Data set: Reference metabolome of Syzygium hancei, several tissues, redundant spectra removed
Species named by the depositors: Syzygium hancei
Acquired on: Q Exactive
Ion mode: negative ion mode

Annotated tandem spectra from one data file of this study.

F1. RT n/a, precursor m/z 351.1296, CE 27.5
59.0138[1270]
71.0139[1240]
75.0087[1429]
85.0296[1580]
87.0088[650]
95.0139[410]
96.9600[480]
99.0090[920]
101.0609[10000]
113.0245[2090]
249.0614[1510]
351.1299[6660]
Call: C14H23O10-; most likely C14H24O10 as [M-H]-. No structure assigned.
Assigned peaks: m/z 59.0138 C2H3O2-; m/z 71.0139 C3H3O2-; m/z 75.0087 C2H3O3-; m/z 85.0296 C4H5O2-; m/z 87.0088 C3H3O3-; m/z 95.0139 C5H3O2-; m/z 99.0090 C4H3O3-; m/z 101.0609 C5H9O2-; m/z 113.0245 C5H5O3-; m/z 249.0614 C9H13O8-; m/z 351.1299 C14H23O10- precursor

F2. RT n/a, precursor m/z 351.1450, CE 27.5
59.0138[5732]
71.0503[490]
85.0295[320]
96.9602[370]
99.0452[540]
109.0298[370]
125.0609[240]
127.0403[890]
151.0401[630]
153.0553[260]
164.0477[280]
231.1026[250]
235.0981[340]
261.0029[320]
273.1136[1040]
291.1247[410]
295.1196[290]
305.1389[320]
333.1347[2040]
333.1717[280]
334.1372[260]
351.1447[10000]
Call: Composition C18H23O7-; not identified further.
Assigned peaks: m/z 59.0138 C2H3O2-; m/z 71.0503 C4H7O-; m/z 85.0295 C4H5O2-; m/z 99.0452 C5H7O2-; m/z 109.0298 C6H5O2-; m/z 125.0609 C7H9O2-; m/z 127.0403 C6H7O3-; m/z 151.0401 C8H7O3-; m/z 153.0553 C8H9O3-; m/z 231.1026 C14H15O3-; m/z 235.0981 C13H15O4-; m/z 273.1136 C16H17O4-; m/z 291.1247 C16H19O5-; m/z 295.1196 C15H19O6-; m/z 333.1347 C18H21O6-; m/z 351.1447 C18H23O7- precursor

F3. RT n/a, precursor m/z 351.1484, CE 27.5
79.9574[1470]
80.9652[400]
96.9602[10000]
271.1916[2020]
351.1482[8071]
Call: Composition C15H27O7S-; not identified further.
Assigned peaks: m/z 80.9652 HO3S-; m/z 96.9602 HO4S-; m/z 271.1916 C15H27O4-; m/z 351.1482 C15H27O7S- precursor

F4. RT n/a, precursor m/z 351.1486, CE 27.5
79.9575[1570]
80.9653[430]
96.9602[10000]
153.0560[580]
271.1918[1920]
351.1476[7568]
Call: Composition C15H27O7S-; not identified further.
Assigned peaks: m/z 80.9653 HO3S-; m/z 96.9602 HO4S-; m/z 153.0560 C8H9O3-; m/z 271.1918 C15H27O4-; m/z 351.1476 C15H27O7S- precursor

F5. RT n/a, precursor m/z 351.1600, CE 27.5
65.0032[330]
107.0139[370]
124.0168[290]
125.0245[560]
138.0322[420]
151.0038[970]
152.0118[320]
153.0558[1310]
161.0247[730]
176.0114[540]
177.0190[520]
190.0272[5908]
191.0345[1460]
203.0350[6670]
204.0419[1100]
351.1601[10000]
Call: C22H23O4-; most likely C22H24O4 as [M-H]-. No structure assigned.
Assigned peaks: m/z 65.0032 C4HO-; m/z 125.0245 C6H5O3-; m/z 153.0558 C8H9O3-; m/z 161.0247 C9H5O3-; m/z 177.0190 C9H5O4-; m/z 190.0272 C10H6O4-•; m/z 191.0345 C10H7O4-; m/z 203.0350 C11H7O4-; m/z 351.1601 C22H23O4- precursor

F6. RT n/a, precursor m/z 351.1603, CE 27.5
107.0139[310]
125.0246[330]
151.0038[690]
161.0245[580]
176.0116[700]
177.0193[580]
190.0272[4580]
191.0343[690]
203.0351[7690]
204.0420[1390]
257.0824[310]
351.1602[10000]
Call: C22H23O4-; most likely C22H24O4 as [M-H]-. No structure assigned.
Assigned peaks: m/z 125.0246 C6H5O3-; m/z 161.0245 C9H5O3-; m/z 177.0193 C9H5O4-; m/z 190.0272 C10H6O4-•; m/z 203.0351 C11H7O4-; m/z 257.0824 C15H13O4-; m/z 351.1602 C22H23O4- precursor

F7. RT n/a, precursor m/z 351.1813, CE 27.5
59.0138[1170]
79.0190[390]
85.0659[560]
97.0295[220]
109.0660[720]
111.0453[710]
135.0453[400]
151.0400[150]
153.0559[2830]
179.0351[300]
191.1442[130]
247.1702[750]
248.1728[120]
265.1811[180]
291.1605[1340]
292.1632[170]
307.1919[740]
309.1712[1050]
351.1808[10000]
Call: Composition C19H27O6-; not identified further.
Assigned peaks: m/z 59.0138 C2H3O2-; m/z 79.0190 C5H3O-; m/z 85.0659 C5H9O-; m/z 97.0295 C5H5O2-; m/z 109.0660 C7H9O-; m/z 111.0453 C6H7O2-; m/z 135.0453 C8H7O2-; m/z 151.0400 C8H7O3-; m/z 153.0559 C8H9O3-; m/z 179.0351 C9H7O4-; m/z 191.1442 C13H19O-; m/z 247.1702 C16H23O2-; m/z 265.1811 C16H25O3-; m/z 291.1605 C17H23O4-; m/z 307.1919 C18H27O4-; m/z 309.1712 C17H25O5-; m/z 351.1808 C19H27O6- precursor

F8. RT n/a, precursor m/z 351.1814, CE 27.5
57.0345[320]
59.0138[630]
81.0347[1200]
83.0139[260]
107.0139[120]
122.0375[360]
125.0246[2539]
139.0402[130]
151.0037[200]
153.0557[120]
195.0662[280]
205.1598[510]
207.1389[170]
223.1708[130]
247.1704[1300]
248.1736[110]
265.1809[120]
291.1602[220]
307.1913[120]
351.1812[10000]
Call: Composition C19H27O6-; not identified further.
Assigned peaks: m/z 57.0345 C3H5O-; m/z 59.0138 C2H3O2-; m/z 81.0347 C5H5O-; m/z 83.0139 C4H3O2-; m/z 122.0375 C7H6O2-•; m/z 125.0246 C6H5O3-; m/z 139.0402 C7H7O3-; m/z 153.0557 C8H9O3-; m/z 195.0662 C10H11O4-; m/z 205.1598 C14H21O-; m/z 207.1389 C13H19O2-; m/z 223.1708 C14H23O2-; m/z 247.1704 C16H23O2-; m/z 265.1809 C16H25O3-; m/z 291.1602 C17H23O4-; m/z 307.1913 C18H27O4-; m/z 351.1812 C19H27O6- precursor

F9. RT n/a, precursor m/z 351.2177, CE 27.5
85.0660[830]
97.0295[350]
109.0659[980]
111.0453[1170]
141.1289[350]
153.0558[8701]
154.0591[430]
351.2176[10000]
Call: Composition C20H31O5-; not identified further.
Assigned peaks: m/z 85.0660 C5H9O-; m/z 97.0295 C5H5O2-; m/z 109.0659 C7H9O-; m/z 111.0453 C6H7O2-; m/z 141.1289 C9H17O-; m/z 153.0558 C8H9O3-; m/z 351.2176 C20H31O5- precursor

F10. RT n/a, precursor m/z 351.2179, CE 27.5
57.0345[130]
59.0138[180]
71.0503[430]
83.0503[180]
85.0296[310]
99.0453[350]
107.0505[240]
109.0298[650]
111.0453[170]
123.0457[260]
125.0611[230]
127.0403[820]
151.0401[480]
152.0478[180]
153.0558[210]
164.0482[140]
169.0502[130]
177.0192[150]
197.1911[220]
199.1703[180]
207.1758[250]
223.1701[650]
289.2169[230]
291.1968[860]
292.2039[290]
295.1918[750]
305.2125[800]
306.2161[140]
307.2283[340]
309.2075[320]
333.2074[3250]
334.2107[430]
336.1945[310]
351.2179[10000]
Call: Composition C20H31O5-; not identified further.
Assigned peaks: m/z 57.0345 C3H5O-; m/z 59.0138 C2H3O2-; m/z 71.0503 C4H7O-; m/z 83.0503 C5H7O-; m/z 85.0296 C4H5O2-; m/z 99.0453 C5H7O2-; m/z 107.0505 C7H7O-; m/z 109.0298 C6H5O2-; m/z 111.0453 C6H7O2-; m/z 123.0457 C7H7O2-; m/z 125.0611 C7H9O2-; m/z 127.0403 C6H7O3-; m/z 151.0401 C8H7O3-; m/z 153.0558 C8H9O3-; m/z 169.0502 C8H9O4-; m/z 177.0192 C9H5O4-; m/z 197.1911 C13H25O-; m/z 199.1703 C12H23O2-; m/z 207.1758 C14H23O-; m/z 223.1701 C14H23O2-; m/z 289.2169 C19H29O2-; m/z 291.1968 C18H27O3-; m/z 295.1918 C17H27O4-; m/z 305.2125 C19H29O3-; m/z 307.2283 C19H31O3-; m/z 309.2075 C18H29O4-; m/z 333.2074 C20H29O4-; m/z 351.2179 C20H31O5- precursor

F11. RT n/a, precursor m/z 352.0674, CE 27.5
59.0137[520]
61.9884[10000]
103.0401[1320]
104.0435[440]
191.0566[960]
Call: Formula only (level 4): ion C15H14NO9-; adduct uncertain.
Assigned peaks: m/z 59.0137 C2H3O2-; m/z 103.0401 C4H7O3-

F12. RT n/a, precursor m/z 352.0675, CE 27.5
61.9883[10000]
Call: The ion is best explained as C15H14NO9-.

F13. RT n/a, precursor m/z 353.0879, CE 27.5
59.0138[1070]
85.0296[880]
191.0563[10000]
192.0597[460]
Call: [M-H]-, C16H18O9, O=C(C=Cc1ccc(O)c(O)c1)OC1CC(O)(C(=O)O)CC(O)C1O, Chlorogenic Acid [level 2] The spectrum does not separate it from 1-Caffeoylquinic acid (O=C(C=Cc1ccc(O)c(O)c1)OC1(C(=O)O)CC(O)C(O)C(O)C1). Compound class: Organic oxygen compounds > Organooxygen compounds.
Assigned peaks: m/z 59.0138 C2H3O2-; m/z 85.0296 C4H5O2-; m/z 191.0563 C7H11O6-

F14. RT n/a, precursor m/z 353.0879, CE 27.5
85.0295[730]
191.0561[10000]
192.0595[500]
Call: Chlorogenic Acid, C16H18O9, [M-H]-, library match (level 2). SMILES O=C(C=Cc1ccc(O)c(O)c1)OC1CC(O)(C(=O)O)CC(O)C1O Could also be 1-Caffeoylquinic acid (O=C(C=Cc1ccc(O)c(O)c1)OC1(C(=O)O)CC(O)C(O)C(O)C1). Class: Organic oxygen compounds > Organooxygen compounds.
Assigned peaks: m/z 85.0295 C4H5O2-; m/z 191.0561 C7H11O6-

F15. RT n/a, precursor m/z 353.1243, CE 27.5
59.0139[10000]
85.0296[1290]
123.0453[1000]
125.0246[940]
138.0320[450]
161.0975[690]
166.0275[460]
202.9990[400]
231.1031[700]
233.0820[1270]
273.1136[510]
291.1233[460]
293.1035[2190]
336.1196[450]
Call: Composition C17H21O8-; not identified further.
Assigned peaks: m/z 59.0139 C2H3O2-; m/z 85.0296 C4H5O2-; m/z 123.0453 C7H7O2-; m/z 125.0246 C6H5O3-; m/z 161.0975 C11H13O-; m/z 231.1031 C14H15O3-; m/z 233.0820 C13H13O4-; m/z 273.1136 C16H17O4-; m/z 293.1035 C15H17O6-

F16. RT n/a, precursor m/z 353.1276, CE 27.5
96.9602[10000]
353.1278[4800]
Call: C14H25O8S-; most likely C14H26O8S as [M-H]-. No structure assigned.
Assigned peaks: m/z 96.9602 HO4S-; m/z 353.1278 C14H25O8S- precursor

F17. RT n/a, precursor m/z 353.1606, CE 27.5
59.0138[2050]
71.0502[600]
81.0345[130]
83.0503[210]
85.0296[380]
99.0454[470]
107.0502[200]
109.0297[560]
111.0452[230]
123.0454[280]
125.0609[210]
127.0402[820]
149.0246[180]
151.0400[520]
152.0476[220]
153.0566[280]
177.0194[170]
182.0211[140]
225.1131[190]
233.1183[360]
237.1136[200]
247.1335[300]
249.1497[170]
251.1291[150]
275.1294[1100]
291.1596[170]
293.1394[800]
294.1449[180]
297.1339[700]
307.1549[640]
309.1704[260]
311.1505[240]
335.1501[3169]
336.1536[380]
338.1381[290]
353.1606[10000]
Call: Composition C18H25O7-; not identified further.
Assigned peaks: m/z 59.0138 C2H3O2-; m/z 71.0502 C4H7O-; m/z 81.0345 C5H5O-; m/z 83.0503 C5H7O-; m/z 85.0296 C4H5O2-; m/z 99.0454 C5H7O2-; m/z 107.0502 C7H7O-; m/z 109.0297 C6H5O2-; m/z 111.0452 C6H7O2-; m/z 123.0454 C7H7O2-; m/z 125.0609 C7H9O2-; m/z 127.0402 C6H7O3-; m/z 149.0246 C8H5O3-; m/z 151.0400 C8H7O3-; m/z 153.0566 C8H9O3-; m/z 177.0194 C9H5O4-; m/z 225.1131 C12H17O4-; m/z 233.1183 C14H17O3-; m/z 237.1136 C13H17O4-; m/z 247.1335 C15H19O3-; m/z 249.1497 C15H21O3-; m/z 251.1291 C14H19O4-; m/z 275.1294 C16H19O4-; m/z 293.1394 C16H21O5-; m/z 297.1339 C15H21O6-; m/z 307.1549 C17H23O5-; m/z 309.1704 C17H25O5-; m/z 311.1505 C16H23O6-; m/z 335.1501 C18H23O6-; m/z 353.1606 C18H25O7- precursor

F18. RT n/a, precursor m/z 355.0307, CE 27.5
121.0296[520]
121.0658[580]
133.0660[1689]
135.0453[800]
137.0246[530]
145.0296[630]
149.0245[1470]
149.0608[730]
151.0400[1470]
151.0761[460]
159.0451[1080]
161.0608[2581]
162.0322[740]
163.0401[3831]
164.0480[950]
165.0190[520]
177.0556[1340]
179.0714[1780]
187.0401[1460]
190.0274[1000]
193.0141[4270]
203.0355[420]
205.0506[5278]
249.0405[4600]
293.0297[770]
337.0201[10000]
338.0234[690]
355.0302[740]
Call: Chebulic acid, C14H12O11, [M-H]-, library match (level 2). SMILES O=C(O)CC(C(=O)O)C1c2c(cc(O)c(O)c2O)C(=O)OC1C(=O)O. Belongs to Benzenoids > Benzene and substituted derivatives.
Assigned peaks: m/z 121.0296 C7H5O2-; m/z 135.0453 C8H7O2-; m/z 137.0246 C7H5O3-; m/z 145.0296 C9H5O2-; m/z 149.0245 C8H5O3-; m/z 151.0400 C8H7O3-; m/z 159.0451 C10H7O2-; m/z 161.0608 C10H9O2-; m/z 163.0401 C9H7O3-; m/z 165.0190 C8H5O4-; m/z 177.0556 C10H9O3-; m/z 187.0401 C11H7O3-; m/z 190.0274 C10H6O4-•; m/z 193.0141 C9H5O5-; m/z 203.0355 C11H7O4-; m/z 205.0506 C11H9O4-; m/z 249.0405 C12H9O6-; m/z 337.0201 C14H9O10-; m/z 355.0302 C14H11O11- precursor
